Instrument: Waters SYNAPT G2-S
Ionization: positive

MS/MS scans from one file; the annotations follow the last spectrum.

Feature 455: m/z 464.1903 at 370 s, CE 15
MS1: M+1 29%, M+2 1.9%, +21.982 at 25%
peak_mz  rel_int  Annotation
115.055  6.5  C9H7+
137.060  17.4  C8H9O2+
143.049  6.8  C10H7O+
160.052  5.7
171.045  5.7  C11H7O2+
203.071  93.8  C12H11O3+
204.074  12.1
288.160  100.0  C17H22NO3+
289.163  17.9
464.191  6.7  C23H30NO9+ (precursor)
Feature 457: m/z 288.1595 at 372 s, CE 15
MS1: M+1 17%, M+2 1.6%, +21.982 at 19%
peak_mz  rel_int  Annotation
115.055  42.0  C9H7+
132.057  15.4
137.060  47.9  C8H9O2+
143.049  19.8  C10H7O+
160.052  22.0
171.044  12.1  C11H7O2+
175.075  11.2  C11H11O2+
188.045  13.0
203.071  100.0  C12H11O3+
288.158  15.7  C17H22NO3+ (precursor)
Feature 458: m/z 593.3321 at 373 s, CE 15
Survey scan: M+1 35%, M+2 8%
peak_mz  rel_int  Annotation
166.086  8.4  C9H12NO2+
180.102  6.5  C10H14NO2+
285.160  12.0  C17H21N2O2+
343.165  20.6  C19H23N2O4+
344.172  45.5
345.180  100.0  C19H25N2O4+
346.184  15.5
470.264  63.4  C26H36N3O5+
471.267  14.7
593.332  22.0  C33H45N4O6+ (precursor)
Feature 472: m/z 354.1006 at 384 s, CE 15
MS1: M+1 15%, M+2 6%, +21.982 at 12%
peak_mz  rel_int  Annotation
115.055  35.3  C9H7+
123.046  14.3
133.066  19.8  C9H9O+
143.050  13.9  C10H7O+
147.045  17.3  C9H7O2+
161.060  20.4  C10H9O2+
171.045  14.4  C11H7O2+
189.055  100.0  C11H9O3+
274.144  71.3  C16H20NO3+
275.148  15.3
Feature 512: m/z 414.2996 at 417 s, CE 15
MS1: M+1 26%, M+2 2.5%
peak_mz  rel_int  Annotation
105.071  52.9  C8H9+
119.087  81.5  C9H11+
121.101  40.2  C9H13+
145.101  47.7  C11H13+
159.118  47.1  C12H15+
187.148  47.2  C14H19+
201.164  76.6  C15H21+
213.164  64.8  C16H21+
239.163  100.0  C14H23O3+
414.302  73.9  C26H40NO3+ (precursor)
Feature 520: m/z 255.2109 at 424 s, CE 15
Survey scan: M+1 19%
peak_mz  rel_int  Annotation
128.064  42.3
129.070  49.6  C10H9+
131.086  58.8  C10H11+
143.086  67.2  C11H11+
145.102  88.4  C11H13+
157.100  46.2  C12H13+
159.117  76.5  C12H15+
185.132  41.5  C14H17+
199.148  56.4  C15H19+
255.211  100.0  C19H27+ (precursor)
Feature 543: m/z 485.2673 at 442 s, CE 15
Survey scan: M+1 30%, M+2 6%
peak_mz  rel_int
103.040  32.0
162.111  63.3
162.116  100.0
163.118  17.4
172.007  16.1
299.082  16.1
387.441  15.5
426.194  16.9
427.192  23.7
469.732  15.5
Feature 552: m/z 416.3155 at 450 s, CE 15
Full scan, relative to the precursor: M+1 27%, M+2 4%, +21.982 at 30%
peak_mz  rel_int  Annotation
107.086  44.5  C8H11+
119.086  42.2  C9H11+
131.086  33.2  C10H11+
133.102  37.3  C10H13+
135.118  40.2  C10H15+
159.117  35.8  C12H15+
323.273  100.0  C24H35+
324.275  33.1
341.285  59.4  C24H37O+
416.315  57.3  C26H42NO3+ (precursor)

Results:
455 (464.1903): Ion C23H30NO9+, likely [M+H]+ of C23H29NO9; structure open. Class: Organooxygen compounds. Confidence 0.97.
Possible structures for C23H29NO9 [M+H]+ (probability): COc1cc(C=CC=CC(=O)N2CCCCC2)ccc1OC1OC(C(=O)O)C(O)C(O)C1O (in silico): 21% | COc1ccc(C=CC=CC(=O)N2CCCCC2)cc1OC1OC(C(=O)O)C(O)C(O)C1O (in silico): 3% | none of these: 76%
457 (288.1595): Composition C17H22NO3+; not identified further. Class: Phenols. Confidence 1.00.
458 (593.3321): Ion C33H45N4O6+, likely [M+H]+ of C33H44N4O6; structure open. Class: Tetrapyrroles and derivatives. Confidence 0.98.
Possible structures for C33H44N4O6 [M+H]+ (probability): Urobilinogen, CCC1=C(C)C(Cc2[nH]c(Cc3[nH]c(CC4NC(=O)C(C)=C4CC)c(C)c3CCC(=O)O)c(CCC(=O)O)c2C)NC1=O: 49% | CCC1=C(C)C(Cc2[nH]c(Cc3[nH]c(CC4NC(=O)C(CC)=C4C)c(C)c3CCC(=O)O)c(CCC(=O)O)c2C)NC1=O: 3% | CCC=C(C)C(Cc1[nH]c(C=C2N=C(CC3NC(=O)C(C)=C3CC)C(C)=C2CCC(=O)O)c(CCC(=O)O)c1C)NC=O: 3% | none of these: 45%
472 (354.1006): Ion C16H20NO6S+, likely [M+H]+ of C16H19NO6S; structure open. Confidence 0.97.
Possible structures for C16H19NO6S [M+H]+ (probability): O=C(C=CC=Cc1ccc(O)c(OS(=O)(=O)O)c1)N1CCCCC1 (in silico): 8% | O=C(C=CC=Cc1ccc(OS(=O)(=O)O)c(O)c1)N1CCCCC1 (in silico): 7% | none of these: 85%
512 (414.2996): Composition C26H40NO3+; not identified further. Class: Steroids and steroid derivatives. Confidence 1.00.
520 (255.2109): Composition C19H27+; not identified further.
543 (485.2673): Unassigned.
552 (416.3155): Composition C26H42NO3+; not identified further. Class: Steroids and steroid derivatives. Confidence 0.97.
